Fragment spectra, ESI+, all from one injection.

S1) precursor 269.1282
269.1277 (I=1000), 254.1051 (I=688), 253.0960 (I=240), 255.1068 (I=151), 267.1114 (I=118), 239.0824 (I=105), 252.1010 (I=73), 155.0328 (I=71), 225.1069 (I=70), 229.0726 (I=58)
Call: Ion C16H17N2O2+, likely [M+H]+ of C16H16N2O2; structure open. (p = 0.92). It comes off at 3.6 min.
Peaks:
  239.0824 C14H11N2O2+
  252.1010 C16H14NO2+
  253.0960 C15H13N2O2+
  254.1051 C15H14N2O2+•
  269.1277 precursor

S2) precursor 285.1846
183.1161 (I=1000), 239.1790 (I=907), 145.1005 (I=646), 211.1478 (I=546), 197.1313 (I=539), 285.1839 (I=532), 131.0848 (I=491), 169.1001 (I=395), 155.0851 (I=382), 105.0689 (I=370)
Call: Ion formula C19H25O2+; adduct and structure open. (p = 0.99). It comes off at 3.8 min.
Peaks:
  105.0689 C8H9+
  131.0848 C10H11+
  145.1005 C11H13+
  155.0851 C12H11+
  169.1001 C13H13+
  183.1161 C14H15+
  197.1313 C15H17+
  211.1478 C16H19+
  239.1790 C18H23+
  285.1839 precursor

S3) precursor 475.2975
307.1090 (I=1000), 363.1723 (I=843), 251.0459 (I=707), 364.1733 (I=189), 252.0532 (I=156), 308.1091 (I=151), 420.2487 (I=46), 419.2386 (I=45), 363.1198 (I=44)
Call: Ion C28H44O4P+, likely [M+H]+ of C28H43O4P; structure open. Likely class: Organic phosphoric acids and derivatives. (p = 0.90). It comes off at 8.3 min.
Peaks:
  251.0459 C12H12O4P+
  252.0532 C12H13O4P+•
  307.1090 C16H20O4P+
  363.1723 C20H28O4P+
Chance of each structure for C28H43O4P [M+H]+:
  bis(2,4-ditert-butylphenyl) hydrogen phosphate, CC(C)(C)c1ccc(OP(=O)(O)Oc2ccc(C(C)(C)C)cc2C(C)(C)C)c(C(C)(C)C)c1 (0.30)
  bis(2,6-ditert-butylphenyl) hydrogen phosphate, CC(C)(C)c1cccc(C(C)(C)C)c1OP(=O)(O)Oc1c(C(C)(C)C)cccc1C(C)(C)C (0.07)
  CC(C)(C)CC(C)(C)c1ccc(OP(=O)(O)Oc2ccc(C(C)(C)CC(C)(C)C)cc2)cc1 (0.04)
  bis(3,5-ditert-butylphenyl) hydrogen phosphate, CC(C)(C)c1cc(OP(=O)(O)Oc2cc(C(C)(C)C)cc(C(C)(C)C)c2)cc(C(C)(C)C)c1 (0.03)
  none of these (0.56)

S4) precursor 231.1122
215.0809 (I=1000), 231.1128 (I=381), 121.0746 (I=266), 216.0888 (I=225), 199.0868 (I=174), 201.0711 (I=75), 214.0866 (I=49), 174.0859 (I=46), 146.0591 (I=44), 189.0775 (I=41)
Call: Ion C13H15N2O2+, likely [M+H]+ of C13H14N2O2; structure open. (p = 0.82). It comes off at 4.0 min.
Peaks:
  121.0746 C7H9N2+
  146.0591 C9H8NO+
  199.0868 C12H11N2O+
  214.0866 C13H12NO2+
  215.0809 C12H11N2O2+
  216.0888 C12H12N2O2+•
  231.1128 precursor
Chance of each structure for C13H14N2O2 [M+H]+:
  2-methoxy-4-[(E)-2-(5-methyl-1H-pyrazol-3-yl)ethenyl]phenol, COc1cc(C=Cc2cc(C)[nH]n2)ccc1O (0.08)
  3-methoxy-4-[(E)-2-(5-methyl-1H-pyrazol-3-yl)ethenyl]phenol, COc1cc(O)ccc1C=Cc1cc(C)[nH]n1 (0.05)
  2-methoxy-5-[2-(5-methyl-1H-pyrazol-3-yl)ethenyl]phenol, COc1ccc(C=Cc2cc(C)[nH]n2)cc1O (0.04)
  none of these (0.83)

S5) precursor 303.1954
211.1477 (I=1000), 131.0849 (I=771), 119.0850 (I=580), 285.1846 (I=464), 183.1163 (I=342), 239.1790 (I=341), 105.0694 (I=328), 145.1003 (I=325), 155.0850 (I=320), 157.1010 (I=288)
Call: Ion formula C19H27O3+; adduct and structure open. (p = 1.00). It comes off at 3.8 min.
Peaks:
  105.0694 C8H9+
  119.0850 C9H11+
  131.0849 C10H11+
  145.1003 C11H13+
  155.0850 C12H11+
  157.1010 C12H13+
  183.1163 C14H15+
  211.1477 C16H19+
  239.1790 C18H23+
  285.1846 C19H25O2+

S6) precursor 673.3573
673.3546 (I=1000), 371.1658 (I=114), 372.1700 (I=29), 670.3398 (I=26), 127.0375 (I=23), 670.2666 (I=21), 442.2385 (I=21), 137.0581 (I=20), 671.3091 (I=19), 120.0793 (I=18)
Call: Unknown. It comes off at 6.0 min.

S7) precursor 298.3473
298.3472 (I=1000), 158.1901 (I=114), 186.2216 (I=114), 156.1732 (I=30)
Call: Ion formula C20H44N+; adduct and structure open. Likely class: Organonitrogen compounds. (p = 1.00). It comes off at 7.4 min.
Peaks:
  156.1732 C10H22N+
  158.1901 C10H24N+
  186.2216 C12H28N+
  298.3472 precursor

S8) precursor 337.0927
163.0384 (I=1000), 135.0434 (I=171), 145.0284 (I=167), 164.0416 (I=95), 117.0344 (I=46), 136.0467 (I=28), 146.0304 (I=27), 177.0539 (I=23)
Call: Ion C16H17O8+, likely [M+H]+ of C16H16O8; structure open. Likely class: Cinnamic acids and derivatives. (p = 0.81). It comes off at 3.3 min.
Peaks:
  135.0434 C8H7O2+
  145.0284 C9H5O2+
  163.0384 C9H7O3+
Chance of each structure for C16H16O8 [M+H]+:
  Dactylifric acid, O=C(C=Cc1ccc(O)c(O)c1)OC1C=C(C(=O)O)CC(O)C1O (0.14)
  3-Caffeoylquinic acid lactone, O=C(C=Cc1ccc(O)c(O)c1)OC1CC2(O)CC(OC2=O)C1O (0.09)
  4-o-caffeoylshikimic acid, O=C(C=Cc1ccc(O)c(O)c1)OC1C(O)C=C(C(=O)O)CC1O (0.07)
  O=C(C=Cc1ccc(O)c(O)c1)OC12CC(O)C(O)C(C1)OC2=O (0.05)
  none of these (0.65)

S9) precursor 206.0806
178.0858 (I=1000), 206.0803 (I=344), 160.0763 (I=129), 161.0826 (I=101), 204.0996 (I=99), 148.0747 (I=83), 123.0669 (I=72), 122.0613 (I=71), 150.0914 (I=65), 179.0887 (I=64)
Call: Ion formula C11H12NO3+; adduct and structure open. (p = 0.99). It comes off at 3.2 min.
Peaks:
  148.0747 C9H10NO+
  150.0914 C9H12NO+
  160.0763 C10H10NO+
  161.0826 C10H11NO+•
  178.0858 C10H12NO2+
  206.0803 precursor

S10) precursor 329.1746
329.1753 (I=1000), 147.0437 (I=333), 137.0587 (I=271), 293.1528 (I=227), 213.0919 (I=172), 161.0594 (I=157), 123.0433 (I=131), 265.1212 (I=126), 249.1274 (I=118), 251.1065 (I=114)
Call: Ion formula C20H25O4+; adduct and structure open. (p = 0.99). It comes off at 4.4 min.
Peaks:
  123.0433 C7H7O2+
  137.0587 C8H9O2+
  147.0437 C9H7O2+
  161.0594 C10H9O2+
  249.1274 C18H17O+
  251.1065 C17H15O2+
  265.1212 C18H17O2+
  293.1528 C20H21O2+
  329.1753 precursor

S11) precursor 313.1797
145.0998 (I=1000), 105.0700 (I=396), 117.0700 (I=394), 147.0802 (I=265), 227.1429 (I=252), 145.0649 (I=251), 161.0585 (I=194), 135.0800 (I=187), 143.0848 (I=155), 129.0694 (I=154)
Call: Ion formula C20H25O3+; adduct and structure open. (p = 1.00). It comes off at 5.5 min.
Peaks:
  105.0700 C8H9+
  117.0700 C9H9+
  129.0694 C10H9+
  135.0800 C9H11O+
  143.0848 C11H11+
  145.0649 C10H9O+
  145.0998 C11H13+
  147.0802 C10H11O+
  161.0585 C10H9O2+
  227.1429 C16H19O+

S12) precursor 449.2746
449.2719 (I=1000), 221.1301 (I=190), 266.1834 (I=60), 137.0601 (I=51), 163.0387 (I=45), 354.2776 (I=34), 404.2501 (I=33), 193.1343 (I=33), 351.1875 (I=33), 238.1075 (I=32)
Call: Not annotated. It comes off at 5.3 min.

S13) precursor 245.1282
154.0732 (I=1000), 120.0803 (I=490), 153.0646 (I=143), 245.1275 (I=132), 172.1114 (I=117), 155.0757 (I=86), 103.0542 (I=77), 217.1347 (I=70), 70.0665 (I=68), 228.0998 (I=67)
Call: Ion formula C14H17N2O2+; adduct and structure open. Likely class: Carboxylic acids and derivatives. (p = 1.00). It comes off at 3.6 min.
Peaks:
  103.0542 C8H7+
  120.0803 C8H10N+
  153.0646 C7H9N2O2+
  154.0732 C7H10N2O2+•
  172.1114 C12H14N+
  228.0998 C14H14NO2+
  245.1275 precursor

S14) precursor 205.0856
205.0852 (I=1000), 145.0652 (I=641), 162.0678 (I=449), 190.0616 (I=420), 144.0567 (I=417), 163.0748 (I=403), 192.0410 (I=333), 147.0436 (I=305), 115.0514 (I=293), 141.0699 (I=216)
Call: Ion formula C12H13O3+; adduct and structure open. (p = 1.00). It comes off at 3.9 min.
Peaks:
  141.0699 C11H9+
  144.0567 C10H8O+•
  145.0652 C10H9O+
  147.0436 C9H7O2+
  162.0678 C10H10O2+•
  163.0748 C10H11O2+
  190.0616 C11H10O3+•
  205.0852 precursor

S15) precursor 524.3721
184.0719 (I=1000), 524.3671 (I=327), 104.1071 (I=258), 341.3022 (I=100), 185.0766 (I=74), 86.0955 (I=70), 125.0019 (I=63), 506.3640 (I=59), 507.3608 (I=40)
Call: [M+H]+ of LPC 18:0, C26H54NO7P (rule-based lipid annotation). It comes off at 7.7 min.
Peaks:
  86.0955 C5H12N+
  104.1071 C5H14NO+
  184.0719 C5H15NO4P+
  341.3022 C21H41O3+
  524.3671 precursor

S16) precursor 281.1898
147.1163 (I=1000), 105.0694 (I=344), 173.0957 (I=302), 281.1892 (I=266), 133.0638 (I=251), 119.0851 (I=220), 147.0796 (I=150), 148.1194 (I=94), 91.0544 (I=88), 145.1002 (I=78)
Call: Ion formula C20H25O+; adduct and structure open. (p = 0.99). It comes off at 7.3 min.
Peaks:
  91.0544 C7H7+
  105.0694 C8H9+
  119.0851 C9H11+
  133.0638 C9H9O+
  145.1002 C11H13+
  147.0796 C10H11O+
  147.1163 C11H15+
  173.0957 C12H13O+
  281.1892 precursor

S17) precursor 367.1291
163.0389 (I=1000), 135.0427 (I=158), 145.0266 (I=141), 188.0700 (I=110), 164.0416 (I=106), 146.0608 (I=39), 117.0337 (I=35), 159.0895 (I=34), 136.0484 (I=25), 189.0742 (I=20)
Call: Tentative: N-Caffeoyltryptophan (C20H18N2O5, [M+H]+), O=C(C=Cc1ccc(O)c(O)c1)NC(Cc1c[nH]c2ccccc12)C(=O)O, or a close isomer. Belongs to Organic acids and derivatives > Carboxylic acids and derivatives. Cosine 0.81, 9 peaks. It comes off at 4.5 min.
Peaks:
  117.0337 C8H5O+
  135.0427 C8H7O2+
  163.0389 C9H7O3+
  188.0700 C11H10NO2+

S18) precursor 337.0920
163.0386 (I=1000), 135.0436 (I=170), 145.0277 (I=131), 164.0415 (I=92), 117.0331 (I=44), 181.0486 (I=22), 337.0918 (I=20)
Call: Ion formula C16H17O8+; adduct and structure open. Likely class: Cinnamic acids and derivatives. (p = 1.00). It comes off at 3.4 min.
Peaks:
  117.0331 C8H5O+
  135.0436 C8H7O2+
  145.0277 C9H5O2+
  163.0386 C9H7O3+
  337.0918 precursor

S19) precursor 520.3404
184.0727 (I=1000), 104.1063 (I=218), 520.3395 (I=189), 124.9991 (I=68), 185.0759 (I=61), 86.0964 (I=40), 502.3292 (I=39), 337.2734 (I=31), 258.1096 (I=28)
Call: LPC 18:2, C26H50NO7P, [M+H]+; lysophosphatidylcholine by its class-specific fragments. The chain is known only by its carbons and double bonds. It comes off at 6.8 min.
Peaks:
  104.1063 C5H14NO+
  124.9991 C2H6O4P+
  184.0727 C5H15NO4P+
  520.3395 precursor

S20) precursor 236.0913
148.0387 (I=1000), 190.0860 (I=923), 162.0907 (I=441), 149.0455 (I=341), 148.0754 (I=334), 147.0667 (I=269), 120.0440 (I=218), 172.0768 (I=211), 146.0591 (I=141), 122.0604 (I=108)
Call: Ion C12H14NO4+, likely [M+H]+ of C12H13NO4; structure open. (p = 0.97). It comes off at 3.3 min.
Peaks:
  120.0440 C7H6NO+
  122.0604 C7H8NO+
  146.0591 C9H8NO+
  147.0667 C9H9NO+•
  148.0387 C8H6NO2+
  148.0754 C9H10NO+
  149.0455 C8H7NO2+•
  162.0907 C10H12NO+
  190.0860 C11H12NO2+

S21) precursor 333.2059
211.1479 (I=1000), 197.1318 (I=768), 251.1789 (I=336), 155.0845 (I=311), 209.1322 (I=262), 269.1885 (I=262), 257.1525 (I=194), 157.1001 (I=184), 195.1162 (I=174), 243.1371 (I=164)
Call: Ion C20H29O4+, likely [M+H]+ of C20H28O4; structure open. (p = 0.95). It comes off at 4.6 min.
Peaks:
  155.0845 C12H11+
  157.1001 C12H13+
  197.1318 C15H17+
  211.1479 C16H19+
  243.1371 C16H19O2+
  251.1789 C19H23+
  257.1525 C17H21O2+
  269.1885 C19H25O+
Chance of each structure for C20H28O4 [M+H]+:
  CC(C)(O)c1ccc2c(c1)C(O)CC1C(C)(C(=O)O)CCCC21C (0.15)
  CC(C)(O)c1ccc2c(c1)CCC1C(C)(C(=O)O)CCC(O)C21C (0.07)
  1beta,7beta-Dihydroxydehydroabietic acid, CC(C)c1ccc2c(c1)C(O)CC1C(C)(C(=O)O)CCC(O)C21C (0.04)
  none of these (0.74)

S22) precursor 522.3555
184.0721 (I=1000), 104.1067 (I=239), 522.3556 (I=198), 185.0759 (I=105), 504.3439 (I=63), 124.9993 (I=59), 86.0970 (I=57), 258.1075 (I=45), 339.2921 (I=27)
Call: Fragments are those of a lysophosphatidylcholine. Mass fits LPC 18:1, C26H52NO7P, as [M+H]+. It comes off at 7.2 min.
Peaks:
  86.0970 C5H12N+
  104.1067 C5H14NO+
  124.9993 C2H6O4P+
  184.0721 C5H15NO4P+
  258.1075 C8H21NO6P+
  504.3439 C26H51NO6P+
  522.3556 precursor

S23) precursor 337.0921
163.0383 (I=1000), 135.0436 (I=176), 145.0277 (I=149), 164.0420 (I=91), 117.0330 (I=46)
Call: Ion C16H17O8+, likely [M+H]+ of C16H16O8; structure open. Likely class: Cinnamic acids and derivatives. (p = 0.81). It comes off at 3.3 min.
Peaks:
  117.0330 C8H5O+
  135.0436 C8H7O2+
  145.0277 C9H5O2+
  163.0383 C9H7O3+
Chance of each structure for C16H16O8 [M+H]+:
  Dactylifric acid, O=C(C=Cc1ccc(O)c(O)c1)OC1C=C(C(=O)O)CC(O)C1O (0.14)
  3-Caffeoylquinic acid lactone, O=C(C=Cc1ccc(O)c(O)c1)OC1CC2(O)CC(OC2=O)C1O (0.09)
  4-o-caffeoylshikimic acid, O=C(C=Cc1ccc(O)c(O)c1)OC1C(O)C=C(C(=O)O)CC1O (0.07)
  O=C(C=Cc1ccc(O)c(O)c1)OC12CC(O)C(O)C(C1)OC2=O (0.05)
  none of these (0.65)

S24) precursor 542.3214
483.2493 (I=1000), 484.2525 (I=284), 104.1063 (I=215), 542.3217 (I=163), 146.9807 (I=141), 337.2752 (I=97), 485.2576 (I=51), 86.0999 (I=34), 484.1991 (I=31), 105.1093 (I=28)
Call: Ion C26H50NNaO7P+, likely [M+Na]+ of C26H50NO7P; structure open. Likely class: Glycerophospholipids. (p = 0.99). It comes off at 6.8 min.
Peaks:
  104.1063 C5H14NO+
  146.9807 C2H5NaO4P+
  483.2493 C23H41NaO7P+
  542.3217 precursor

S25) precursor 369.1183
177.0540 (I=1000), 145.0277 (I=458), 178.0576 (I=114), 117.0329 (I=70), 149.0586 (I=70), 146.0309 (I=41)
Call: [M+H]+ of C17H20O9: 3-O-Feruloylquinic acid, COc1cc(C=CC(=O)OC2CC(O)(C(=O)O)CC(O)C2O)ccc1O, or an isomer much like it. Likely class: Organooxygen compounds. (p = 0.96). It comes off at 3.4 min.
Peaks:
  117.0329 C8H5O+
  145.0277 C9H5O2+
  149.0586 C9H9O2+
  177.0540 C10H9O3+
Chance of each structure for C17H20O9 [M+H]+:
  3-O-Feruloylquinic acid, COc1cc(C=CC(=O)OC2CC(O)(C(=O)O)CC(O)C2O)ccc1O (0.34)
  COc1ccc(C=CC(=O)OC2CC(O)(C(=O)O)CC(O)C2O)cc1O (0.08)
  4-Feruloylquinic acid, COc1cc(C=CC(=O)OC2C(O)CC(O)(C(=O)O)CC2O)ccc1O (0.04)
  none of these (0.54)

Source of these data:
Source given for the study: food fermentation metagenome
Acquired on: maXis
Preparation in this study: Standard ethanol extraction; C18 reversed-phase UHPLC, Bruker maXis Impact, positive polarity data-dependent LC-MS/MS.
Study design: Untargeted LC-MS/MS metabolomics of a plate of fermented food samples (pickles, yogurt, tempeh, miso, bread, chocolate, salami and others) from the Global FoodOmics project. Samples are ethanol extracts with no designed treatment comparison; foods differ by type.
Method: maXis Impact, C18 RP-UHPLC, positive mode LC-MS/MS
Extract: ethanol
Dataset: GFOP - Food - Plate4 fermented
